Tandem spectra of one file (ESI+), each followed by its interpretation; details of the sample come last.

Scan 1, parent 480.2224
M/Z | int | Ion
93.0338 | 4 | C6H5O+
149.0597 | 11 | C9H9O2+
153.0907 | 5 | C9H13O2+
177.0547 | 18 | C10H9O3+
181.0860 | 17 | C10H13O3+
209.0808 | 100 | C11H13O4+
Which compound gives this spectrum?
Likely formula C24H30O9 ([M+NH4]+, ion C24H34NO9+). tR 225 s.

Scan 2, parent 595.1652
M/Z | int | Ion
71.0498 | 24 | C4H7O+
85.0289 | 32 | C4H5O2+
129.0547 | 12 | C6H9O3+
283.0599 | 11 | C16H11O5+
287.0548 | 5 | C15H11O6+
299.0549 | 62 | C16H11O6+
313.0703 | 15 | C17H13O6+
329.0653 | 100 | C17H13O7+
337.0700 | 12 | C19H13O6+
339.0866 | 5 | C19H15O6+
353.0653 | 73 | C19H13O7+
365.0649 | 7 | 
367.0811 | 14 | C20H15O7+
377.0648 | 8 | 
379.0812 | 10 | 
383.0758 | 55 | C20H15O8+
395.0759 | 36 | 
397.0916 | 17 | C21H17O8+
413.0866 | 46 | C21H17O9+
415.1016 | 12 | C21H19O9+
431.0973 | 62 | C21H19O10+
449.1075 | 73 | C21H21O11+
What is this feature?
The ion is C27H31O15+. tR 225 s.

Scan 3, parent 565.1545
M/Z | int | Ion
295.0602 | 13 | C17H11O5+
307.0601 | 14 | C18H11O5+
325.0704 | 34 | C18H13O6+
337.0705 | 20 | C19H13O6+
349.0709 | 22 | 
355.0810 | 13 | C19H15O7+
379.0811 | 63 | 
391.0809 | 54 | 
397.0918 | 21 | C21H17O8+
409.0914 | 95 | 
421.0911 | 12 | C23H17O8+
427.1020 | 100 | C22H19O9+
433.0914 | 22 | C24H17O8+
445.1012 | 13 | 
457.1110 | 17 | C23H21O10+
475.1020 | 13 | C26H19O9+
481.1128 | 40 | C25H21O10+
493.1125 | 22 | C26H21O10+
499.1224 | 22 | C25H23O11+
511.1233 | 59 | C26H23O11+
529.1342 | 28 | C26H25O12+
547.1445 | 14 | 
Annotation?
[M+H]+, C26H28O14, Oc1c(C2OCC(O)C(O)C2O)c(O)c(C2OC(CO)C(O)C(O)C2O)c2oc(-c3ccc(O)cc3)cc(=O)c12, Isoschaftoside [level 2] The spectrum does not separate it from Schaftoside (O=c1cc(-c2ccc(O)cc2)oc2c(C3OCC(O)C(O)C3O)c(O)c(C3OC(CO)C(O)C(O)C3O)c(O)c12). tR 225 s.

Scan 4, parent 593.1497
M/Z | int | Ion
299.0547 | 61 | C16H11O6+
327.0495 | 4 | C17H11O7+
353.0653 | 81 | C19H13O7+
365.0648 | 8 | C20H13O7+
367.0810 | 4 | C20H15O7+
369.0591 | 4 | C19H13O8+
377.0629 | 7 | 
383.0756 | 72 | C20H15O8+
395.0755 | 53 | C21H15O8+
413.0865 | 67 | C21H17O9+
431.0972 | 100 | C21H19O10+
455.0962 | 4 | C23H19O10+
545.1283 | 5 | C26H25O13+
593.1467 | 17 | precursor
Annotation?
The ion is C27H29O15+. tR 226 s.

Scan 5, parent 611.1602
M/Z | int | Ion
287.0559 | 5 | C15H11O6+
299.0549 | 74 | C16H11O6+
329.0654 | 100 | C17H13O7+
339.0876 | 5 | C19H15O6+
353.0654 | 76 | C19H13O7+
365.0660 | 9 | 
367.0829 | 5 | C20H15O7+
377.0659 | 12 | 
383.0759 | 58 | C20H15O8+
395.0762 | 46 | 
413.0865 | 55 | C21H17O9+
431.0975 | 55 | C21H19O10+
449.1079 | 14 | C21H21O11+
What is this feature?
The ion is C27H31O16+. tR 226 s.

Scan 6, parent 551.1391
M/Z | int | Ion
311.0541 | 12 | C17H11O6+
323.0540 | 11 | C18H11O6+
341.0652 | 19 | C18H13O7+
353.0654 | 17 | C19H13O7+
365.0649 | 23 | 
377.0650 | 9 | 
389.0652 | 8 | C22H13O7+
395.0760 | 60 | 
407.0758 | 48 | C22H15O8+
413.0866 | 48 | C21H17O9+
419.0741 | 10 | 
425.0864 | 66 | C22H17O9+
443.0971 | 38 | C22H19O10+
449.0869 | 44 | C24H17O9+
461.0894 | 26 | C25H17O9+
467.0973 | 47 | C24H19O10+
479.0971 | 39 | C25H19O10+
485.1077 | 58 | C24H21O11+
497.1075 | 100 | C25H21O11+
515.1183 | 63 | C25H23O12+
533.1287 | 23 | C25H25O13+
551.1395 | 12 | precursor
Identity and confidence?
Likely formula C25H26O14 ([M+H]+, ion C25H27O14+). tR 226 s.
Structure candidates for C25H26O14 [M+H]+, most likely first: 6,8-Di-C-arabionopyranosylluteolin, O=c1cc(-c2ccc(O)c(O)c2)oc2c(C3OCC(O)C(O)C3O)c(O)c(C3OCC(O)C(O)C3O)c(O)c12, p=0.20; something else, p=0.80

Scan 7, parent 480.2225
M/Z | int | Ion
149.0597 | 11 | C9H9O2+
153.0910 | 6 | C9H13O2+
177.0546 | 19 | C10H9O3+
181.0859 | 17 | C10H13O3+
209.0808 | 100 | C11H13O4+
What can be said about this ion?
Likely formula C24H30O9 ([M+NH4]+, ion C24H34NO9+). tR 226 s.

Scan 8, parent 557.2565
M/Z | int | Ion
203.0525 | 31 | C6H12NaO6+
377.1933 | 39 | C19H30NaO6+
557.2569 | 100 | precursor
Which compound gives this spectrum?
The ion is C25H42NaO12+. tR 226 s.
Structure candidates for C25H42O12 [M+Na]+, most likely first: CC1=C(C=CC(C)OC2OC(CO)C(O)C(O)C2O)C(C)(C)CC(OC2OC(CO)C(O)C(O)C2O)C1, p=0.12; CCCCCCCCOC1CC2(O)C(C(=O)OC)=COC(OC3OC(CO)C(O)C(O)C3O)C2C1(C)O, p=0.04; something else, p=0.84

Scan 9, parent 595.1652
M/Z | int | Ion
71.0498 | 22 | C4H7O+
85.0289 | 33 | C4H5O2+
129.0547 | 10 | C6H9O3+
283.0599 | 13 | C16H11O5+
287.0553 | 5 | C15H11O6+
299.0548 | 57 | C16H11O6+
313.0703 | 16 | C17H13O6+
329.0654 | 100 | C17H13O7+
337.0706 | 12 | C19H13O6+
353.0653 | 71 | C19H13O7+
365.0656 | 6 | 
367.0812 | 14 | C20H15O7+
377.0657 | 9 | 
379.0812 | 11 | 
383.0758 | 52 | C20H15O8+
395.0762 | 35 | 
397.0920 | 18 | C21H17O8+
413.0866 | 46 | C21H17O9+
415.1022 | 11 | C21H19O9+
431.0971 | 59 | C21H19O10+
433.1133 | 5 | C21H21O10+
449.1078 | 69 | C21H21O11+
Which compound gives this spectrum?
The ion is C27H31O15+. tR 226 s.

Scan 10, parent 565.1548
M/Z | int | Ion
295.0594 | 12 | C17H11O5+
307.0598 | 12 | C18H11O5+
325.0703 | 35 | C18H13O6+
337.0701 | 18 | C19H13O6+
349.0703 | 21 | 
355.0808 | 13 | C19H15O7+
361.0709 | 12 | 
379.0809 | 66 | 
391.0808 | 54 | 
397.0914 | 20 | C21H17O8+
409.0916 | 100 | 
427.1023 | 95 | C22H19O9+
433.0919 | 21 | C24H17O8+
445.0986 | 13 | C18H21O13+
457.1123 | 17 | C23H21O10+
475.1035 | 14 | C26H19O9+
481.1128 | 36 | C25H21O10+
493.1128 | 21 | C26H21O10+
499.1231 | 24 | C25H23O11+
511.1236 | 53 | C26H23O11+
529.1340 | 31 | C26H25O12+
547.1445 | 15 | 
What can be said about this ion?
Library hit: Isoschaftoside; C26H28O14; [M+H]+; O=c1cc(-c2ccc(O)cc2)oc2c(C3OC(CO)C(O)C(O)C3O)c(O)c(C3OCC(O)C(O)C3O)c(O)c12. The isomer Schaftoside (O=c1cc(-c2ccc(O)cc2)oc2c(C3OCC(O)C(O)C3O)c(O)c(C3OC(CO)C(O)C(O)C3O)c(O)c12) fits about as well. tR 227 s.

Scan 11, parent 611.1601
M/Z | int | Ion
287.0542 | 10 | C15H11O6+
299.0549 | 74 | C16H11O6+
311.0557 | 6 | C17H11O6+
329.0654 | 100 | C17H13O7+
339.0861 | 6 | C19H15O6+
353.0654 | 73 | C19H13O7+
365.0667 | 10 | 
367.0818 | 6 | C20H15O7+
377.0648 | 12 | 
383.0756 | 60 | C20H15O8+
395.0757 | 47 | 
413.0864 | 60 | C21H17O9+
431.0971 | 67 | C21H19O10+
449.1072 | 28 | C21H21O11+
491.1180 | 4 | C23H23O12+
Best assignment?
The ion is C27H31O16+. tR 227 s.

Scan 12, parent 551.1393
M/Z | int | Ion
311.0547 | 9 | C17H11O6+
323.0547 | 12 | C18H11O6+
341.0650 | 18 | C18H13O7+
353.0651 | 12 | C19H13O7+
365.0652 | 23 | 
377.0648 | 8 | 
395.0760 | 63 | 
407.0759 | 49 | C22H15O8+
413.0865 | 46 | C21H17O9+
419.0762 | 8 | C23H15O8+
425.0864 | 63 | C22H17O9+
431.0854 | 8 | 
443.0976 | 36 | C22H19O10+
449.0866 | 43 | C24H17O9+
461.0880 | 25 | C25H17O9+
467.0972 | 51 | C24H19O10+
479.0970 | 38 | C25H19O10+
485.1078 | 60 | C24H21O11+
497.1076 | 100 | C25H21O11+
515.1183 | 60 | C25H23O12+
533.1288 | 25 | C25H25O13+
551.1373 | 13 | precursor
Annotation?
Likely formula C25H26O14 ([M+H]+, ion C25H27O14+). Likely class: Flavonoids. tR 227 s.
Structure candidates for C25H26O14 [M+H]+, most likely first: 6,8-Di-C-arabionopyranosylluteolin, O=c1cc(-c2ccc(O)c(O)c2)oc2c(C3OCC(O)C(O)C3O)c(O)c(C3OCC(O)C(O)C3O)c(O)c12, p=0.20; something else, p=0.80

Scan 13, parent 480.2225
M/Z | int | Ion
149.0597 | 11 | C9H9O2+
153.0911 | 6 | C9H13O2+
177.0546 | 19 | C10H9O3+
181.0859 | 19 | C10H13O3+
209.0807 | 100 | C11H13O4+
What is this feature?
Likely formula C24H30O9 ([M+NH4]+, ion C24H34NO9+). tR 227 s.

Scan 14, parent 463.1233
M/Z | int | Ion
301.0686 | 5 | 
313.0703 | 100 | C17H13O6+
339.0858 | 5 | C19H15O6+
343.0811 | 49 | C18H15O7+
353.1011 | 13 | C20H17O6+
367.0812 | 51 | C20H15O7+
379.0805 | 9 | C21H15O7+
381.0981 | 5 | C21H17O7+
391.0816 | 17 | C22H15O7+
397.0922 | 22 | C21H17O8+
409.0916 | 29 | C22H17O8+
427.1021 | 28 | C22H19O9+
445.1124 | 10 | C22H21O10+
Best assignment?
The ion is C22H23O11+. Likely class: Flavonoids. tR 227 s.

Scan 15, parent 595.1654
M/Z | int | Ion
71.0498 | 21 | C4H7O+
85.0289 | 32 | C4H5O2+
129.0547 | 12 | C6H9O3+
283.0600 | 10 | C16H11O5+
299.0549 | 54 | C16H11O6+
313.0703 | 13 | C17H13O6+
325.0702 | 8 | C18H13O6+
329.0653 | 100 | C17H13O7+
337.0706 | 15 | C19H13O6+
353.0653 | 68 | C19H13O7+
367.0812 | 13 | C20H15O7+
377.0657 | 7 | 
379.0807 | 14 | 
383.0759 | 53 | C20H15O8+
395.0760 | 35 | 
397.0914 | 20 | C21H17O8+
409.0909 | 6 | 
413.0866 | 45 | C21H17O9+
415.1027 | 10 | C21H19O9+
431.0972 | 62 | C21H19O10+
449.1077 | 73 | C21H21O11+
457.1143 | 9 | C23H21O10+
Best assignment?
The ion is C27H31O15+. tR 228 s.

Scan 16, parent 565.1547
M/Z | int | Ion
295.0599 | 14 | C17H11O5+
307.0595 | 13 | C18H11O5+
325.0704 | 38 | C18H13O6+
337.0703 | 21 | C19H13O6+
349.0700 | 22 | 
355.0814 | 13 | C19H15O7+
379.0810 | 63 | 
391.0808 | 56 | 
397.0912 | 20 | C21H17O8+
409.0915 | 100 | 
421.0914 | 12 | C23H17O8+
427.1023 | 99 | C22H19O9+
433.0918 | 17 | C24H17O8+
445.1008 | 13 | 
457.1115 | 15 | C23H21O10+
463.1021 | 12 | C25H19O9+
475.1035 | 13 | C26H19O9+
481.1125 | 38 | C25H21O10+
493.1132 | 24 | C26H21O10+
499.1228 | 23 | C25H23O11+
511.1234 | 55 | C26H23O11+
529.1339 | 29 | C26H25O12+
What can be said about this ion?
C26H28O14, seen as [M+H]+. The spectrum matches Isoschaftoside, O=c1cc(-c2ccc(O)cc2)oc2c(C3OC(CO)C(O)C(O)C3O)c(O)c(C3OCC(O)C(O)C3O)c(O)c12 (MSI level 2). Ambiguous: Schaftoside (O=c1cc(-c2ccc(O)cc2)oc2c(C3OCC(O)C(O)C3O)c(O)c(C3OC(CO)C(O)C(O)C3O)c(O)c12) fits too. tR 228 s.

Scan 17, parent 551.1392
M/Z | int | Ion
311.0551 | 12 | C17H11O6+
323.0542 | 14 | C18H11O6+
341.0656 | 19 | C18H13O7+
353.0655 | 13 | C19H13O7+
365.0649 | 21 | 
377.0652 | 7 | 
395.0759 | 72 | 
407.0759 | 53 | C22H15O8+
413.0865 | 46 | C21H17O9+
419.0752 | 9 | C23H15O8+
425.0862 | 70 | C22H17O9+
431.0866 | 9 | 
443.0971 | 39 | C22H19O10+
449.0864 | 48 | C24H17O9+
461.0881 | 26 | C25H17O9+
467.0972 | 51 | C24H19O10+
479.0968 | 40 | C25H19O10+
485.1075 | 58 | C24H21O11+
497.1075 | 100 | C25H21O11+
515.1185 | 66 | C25H23O12+
533.1294 | 23 | C25H25O13+
551.1387 | 11 | precursor
Best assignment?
Likely formula C25H26O14 ([M+H]+, ion C25H27O14+). tR 228 s.
Structure candidates for C25H26O14 [M+H]+, most likely first: 6,8-Di-C-arabionopyranosylluteolin, O=c1cc(-c2ccc(O)c(O)c2)oc2c(C3OCC(O)C(O)C3O)c(O)c(C3OCC(O)C(O)C3O)c(O)c12, p=0.20; something else, p=0.80

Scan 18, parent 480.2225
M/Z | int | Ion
93.0340 | 4 | C6H5O+
149.0597 | 10 | C9H9O2+
153.0909 | 5 | C9H13O2+
177.0546 | 19 | C10H9O3+
181.0859 | 18 | C10H13O3+
209.0808 | 100 | C11H13O4+
What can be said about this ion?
Likely formula C24H30O9 ([M+NH4]+, ion C24H34NO9+). tR 229 s.

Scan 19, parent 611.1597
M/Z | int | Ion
85.0288 | 5 | C4H5O2+
209.1533 | 4 | C13H21O2+
287.0549 | 10 | C15H11O6+
299.0548 | 70 | C16H11O6+
311.0558 | 4 | C17H11O6+
325.0685 | 4 | 
329.0653 | 100 | C17H13O7+
353.0654 | 66 | C19H13O7+
365.0682 | 9 | 
367.0814 | 4 | C20H15O7+
377.0658 | 8 | 
383.0754 | 55 | C20H15O8+
395.0760 | 46 | 
413.0864 | 64 | C21H17O9+
431.0974 | 74 | C21H19O10+
443.1369 | 5 | 
444.1396 | 4 | 
449.1077 | 63 | C21H21O11+
491.1185 | 6 | C23H23O12+
611.1675 | 6 | precursor
Annotation?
The ion is C27H31O16+. tR 229 s.

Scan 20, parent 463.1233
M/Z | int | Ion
301.0705 | 9 | C16H13O6+
313.0704 | 100 | C17H13O6+
339.0862 | 6 | C19H15O6+
343.0810 | 47 | C18H15O7+
353.1019 | 13 | C20H17O6+
367.0811 | 52 | C20H15O7+
379.0810 | 7 | C21H15O7+
381.0969 | 5 | C21H17O7+
391.0809 | 14 | C22H15O7+
397.0914 | 20 | C21H17O8+
409.0915 | 26 | C22H17O8+
427.1022 | 30 | C22H19O9+
445.1125 | 9 | C22H21O10+
Best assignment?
The ion is C22H23O11+. tR 229 s.

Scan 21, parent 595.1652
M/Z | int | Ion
71.0498 | 24 | C4H7O+
85.0290 | 32 | C4H5O2+
129.0548 | 12 | C6H9O3+
283.0599 | 9 | C16H11O5+
287.0540 | 5 | C15H11O6+
299.0548 | 56 | C16H11O6+
313.0703 | 12 | C17H13O6+
329.0654 | 100 | C17H13O7+
337.0699 | 8 | C19H13O6+
353.0653 | 81 | C19H13O7+
365.0654 | 7 | 
367.0811 | 12 | C20H15O7+
377.0648 | 8 | 
379.0803 | 12 | 
383.0758 | 53 | C20H15O8+
395.0761 | 35 | 
397.0918 | 23 | C21H17O8+
413.0865 | 46 | C21H17O9+
415.1024 | 11 | C21H19O9+
431.0973 | 64 | C21H19O10+
433.1155 | 5 | C21H21O10+
449.1077 | 75 | C21H21O11+
Which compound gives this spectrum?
The ion is C27H31O15+. tR 229 s.

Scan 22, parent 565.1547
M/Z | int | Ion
295.0597 | 12 | C17H11O5+
307.0600 | 13 | C18H11O5+
325.0702 | 33 | C18H13O6+
337.0706 | 18 | C19H13O6+
349.0703 | 23 | 
355.0810 | 12 | C19H15O7+
379.0809 | 69 | 
391.0806 | 52 | 
397.0911 | 17 | C21H17O8+
409.0914 | 100 | 
427.1021 | 98 | C22H19O9+
433.0915 | 21 | C24H17O8+
445.1002 | 16 | C18H21O13+
457.1081 | 15 | 
463.1031 | 12 | C25H19O9+
475.1039 | 16 | C26H19O9+
481.1125 | 41 | C25H21O10+
493.1125 | 21 | C26H21O10+
499.1229 | 25 | C25H23O11+
511.1234 | 61 | C26H23O11+
529.1337 | 31 | C26H25O12+
547.1440 | 14 | 
What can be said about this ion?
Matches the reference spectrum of Isoschaftoside. Formula C26H28O14, ion [M+H]+, structure O=c1cc(-c2ccc(O)cc2)oc2c(C3OC(CO)C(O)C(O)C3O)c(O)c(C3OCC(O)C(O)C3O)c(O)c12. The spectrum does not separate it from Schaftoside (O=c1cc(-c2ccc(O)cc2)oc2c(C3OCC(O)C(O)C3O)c(O)c(C3OC(CO)C(O)C(O)C3O)c(O)c12). tR 230 s.

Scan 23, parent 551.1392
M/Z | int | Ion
311.0546 | 13 | C17H11O6+
323.0550 | 11 | C18H11O6+
341.0654 | 21 | C18H13O7+
353.0660 | 13 | C19H13O7+
365.0654 | 23 | 
389.0651 | 8 | C22H13O7+
395.0761 | 70 | 
407.0758 | 52 | C22H15O8+
413.0865 | 46 | C21H17O9+
419.0752 | 9 | C23H15O8+
425.0864 | 68 | C22H17O9+
437.0880 | 8 | C23H17O9+
443.0976 | 37 | C22H19O10+
449.0866 | 45 | C24H17O9+
461.0882 | 28 | C25H17O9+
467.0972 | 55 | C24H19O10+
479.0974 | 36 | C25H19O10+
485.1077 | 60 | C24H21O11+
497.1077 | 100 | C25H21O11+
515.1186 | 63 | C25H23O12+
533.1290 | 24 | C25H25O13+
551.1375 | 13 | precursor
What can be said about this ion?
Likely formula C25H26O14 ([M+H]+, ion C25H27O14+). tR 230 s.
Structure candidates for C25H26O14 [M+H]+, most likely first: 6,8-Di-C-arabionopyranosylluteolin, O=c1cc(-c2ccc(O)c(O)c2)oc2c(C3OCC(O)C(O)C3O)c(O)c(C3OCC(O)C(O)C3O)c(O)c12, p=0.20; something else, p=0.80

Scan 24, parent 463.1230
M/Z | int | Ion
301.0706 | 8 | C16H13O6+
313.0704 | 100 | C17H13O6+
339.0856 | 7 | C19H15O6+
343.0810 | 45 | C18H15O7+
353.1018 | 12 | C20H17O6+
367.0810 | 52 | C20H15O7+
379.0808 | 7 | C21H15O7+
381.0964 | 6 | C21H17O7+
391.0810 | 15 | C22H15O7+
397.0918 | 21 | C21H17O8+
409.0916 | 26 | C22H17O8+
427.1022 | 29 | C22H19O9+
445.1124 | 8 | C22H21O10+
Which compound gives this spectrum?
The ion is C22H23O11+. tR 230 s.

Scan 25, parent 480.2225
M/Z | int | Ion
149.0597 | 11 | C9H9O2+
153.0909 | 6 | C9H13O2+
177.0546 | 19 | C10H9O3+
181.0859 | 17 | C10H13O3+
209.0807 | 100 | C11H13O4+
Best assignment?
Likely formula C24H30O9 ([M+NH4]+, ion C24H34NO9+). tR 230 s.

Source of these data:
Organism: Saccharum officinarum
Instrument: Orbitrap Fusion
Run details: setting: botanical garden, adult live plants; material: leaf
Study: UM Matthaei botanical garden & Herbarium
